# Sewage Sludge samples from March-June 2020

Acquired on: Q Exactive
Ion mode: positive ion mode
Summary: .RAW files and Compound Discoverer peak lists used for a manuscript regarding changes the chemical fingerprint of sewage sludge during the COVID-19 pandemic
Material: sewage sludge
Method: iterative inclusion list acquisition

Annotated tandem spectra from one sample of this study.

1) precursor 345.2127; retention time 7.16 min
62.895:5 69.071:7[C5H9+] 72.082:55[C4H10N+] 86.097:100[C5H12N+] 87.056:16[C3H7N2O+] 116.071:12[C5H10NO2+] 127.087:17[C6H11N2O+] 132.102:10[C6H14NO2+] 141.102:26[C7H13N2O+] 152.070:12[C8H10NO2+] 169.097:18[C8H13N2O2+] 173.092:9[C7H13N2O3+] 186.123:56[C8H16N3O2+] 198.076:17[C7H10N4O3+•] 214.118:24 215.103:16[C9H15N2O4+] 228.134:22[C10H18N3O3+] 232.129:17[C9H18N3O4+] 263.207:7 300.189:7 345.212:22[C15H29N4O5+ (precursor)]
Call: Ion C15H29N4O5+, likely [M+H]+ of C15H28N4O5; structure open.
Ranked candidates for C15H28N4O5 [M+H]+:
  0.11 Asn-Val-Ile, CCC(C)C(NC(=O)C(NC(=O)C(N)CC(N)=O)C(C)C)C(=O)O
  0.05 Asn-Val-Leu, CC(C)CC(NC(=O)C(NC(=O)C(N)CC(N)=O)C(C)C)C(=O)O
  0.84 other

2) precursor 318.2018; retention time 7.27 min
60.045:11[C2H6NO+] 70.066:5[C4H8N+] 72.082:38[C4H10N+] 85.979:3 86.097:14[C5H12N+] 87.056:10[C3H7N2O+] 114.092:17[C6H12NO+] 132.102:11[C6H14NO2+] 159.113:100[C7H15N2O2+] 187.108:19[C8H15N2O3+] 252.287:4 312.059:5
Call: Ion C14H28N3O5+, likely [M+H]+ of C14H27N3O5; structure open. Likely class: Carboxylic acids and derivatives.
Ranked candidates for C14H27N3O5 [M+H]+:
  0.15 Ser-Val-Leu, CC(C)CC(NC(=O)C(NC(=O)C(N)CO)C(C)C)C(=O)O
  0.12 Ser-Val-Ile, CCC(C)C(NC(=O)C(NC(=O)C(N)CO)C(C)C)C(=O)O
  0.73 other

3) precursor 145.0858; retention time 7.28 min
57.034:57[C3H5O+] 62.930:4 71.050:100[C4H7O+] 89.060:48[C4H9O2+] 121.966:18 122.019:13 145.086:53[C7H13O3+ (precursor)]
Call: Composition C7H13O3+; not identified further.
Ranked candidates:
  0.30 1-butyrylglycerol, CCCC(=O)OCC(O)CO as [M+H-H2O]+
  0.05 [(2R)-oxiran-2-yl]methyl butanoate, CCCC(=O)OCC1CO1 as [M+H]+
  0.65 other

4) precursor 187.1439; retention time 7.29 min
55.935:24 69.071:14[C5H9+] 72.082:6[C4H10N+] 75.983:6 84.081:100[C5H10N+] 86.097:90[C5H12N+] 88.022:6 90.948:11 105.935:7 108.958:8 114.971:6 123.945:23 128.950:8 129.102:21[C6H13N2O+] 136.953:8 142.055:6 146.961:18 147.113:10[C6H15N2O2+] 153.956:8 163.940:22 181.950:26
Call: Composition C9H19N2O2+; not identified further.
Ranked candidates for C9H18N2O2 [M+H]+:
  0.13 CC(=O)CC(=O)NCCCCCN (in silico)
  0.03 prop-2-enyl N-(5-aminopentyl)carbamate, C=CCOC(=O)NCCCCCN
  0.84 other

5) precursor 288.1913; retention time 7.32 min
72.081:49[C4H10N+] 86.097:29[C5H12N+] 129.102:100[C6H13N2O+] 132.102:18[C6H14NO2+] 157.097:15[C7H13N2O2+]
Call: Ion C13H26N3O4+, likely [M+H]+ of C13H25N3O4; structure open. Likely class: Carboxylic acids and derivatives.
Ranked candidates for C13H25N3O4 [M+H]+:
  0.32 Gly-Val-Leu, CC(C)CC(NC(=O)C(NC(=O)CN)C(C)C)C(=O)O
  0.07 Gly-Val-Ile, CCC(C)C(NC(=O)C(NC(=O)CN)C(C)C)C(=O)O
  0.61 other

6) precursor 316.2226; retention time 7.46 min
77.990:4 86.097:100[C5H12N+] 131.956:5 160.075:5 167.990:5 170.833:6 199.180:28[C11H23N2O+] 203.140:6[C9H19N2O3+] 227.175:16[C12H23N2O2+]
Call: Ion C15H30N3O4+, likely [M+H]+ of C15H29N3O4; structure open. Likely class: Polypeptides.
Ranked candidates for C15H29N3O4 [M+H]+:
  0.08 Ile-Ile-Ala, CCC(C)C(N)C(=O)NC(C(=O)NC(C)C(=O)O)C(C)CC
  0.06 Leu-Leu-Ala, CC(C)CC(N)C(=O)NC(CC(C)C)C(=O)NC(C)C(=O)O
  0.06 Ile-Leu-Ala, CCC(C)C(N)C(=O)NC(CC(C)C)C(=O)NC(C)C(=O)O
  0.05 Leu-Ile-Ala, CCC(C)C(NC(=O)C(N)CC(C)C)C(=O)NC(C)C(=O)O
  0.75 other

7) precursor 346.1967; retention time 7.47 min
69.071:6[C5H9+] 72.082:9[C4H10N+] 86.097:100[C5H12N+] 88.040:7[C3H6NO2+] 91.894:4 118.087:10[C5H12NO2+] 128.904:4 141.103:7[C7H13N2O+] 156.102:11[C8H14NO2+] 201.123:50[C9H17N2O3+] 219.065:5 229.118:23 233.113:11[C9H17N2O5+]
Call: Ion C15H28N3O6+, likely [M+H]+ of C15H27N3O6; structure open. Likely class: Polypeptides.
Ranked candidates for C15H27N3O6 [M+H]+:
  0.48 Ile-Asp-Val, CCC(C)C(N)C(=O)NC(CC(=O)O)C(=O)NC(C(=O)O)C(C)C
  0.17 Leu-Asp-Val, CC(C)CC(N)C(=O)NC(CC(=O)O)C(=O)NC(C(=O)O)C(C)C
  0.35 other

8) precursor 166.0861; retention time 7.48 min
57.034:6[C3H5O+] 106.847:5 110.060:61[C6H8NO+] 120.081:45[C8H10N+] 123.909:5 142.967:18 166.086:100[C9H12NO2+ (precursor)]
Call: Composition C9H12NO2+; not identified further. May be an in-source fragment.
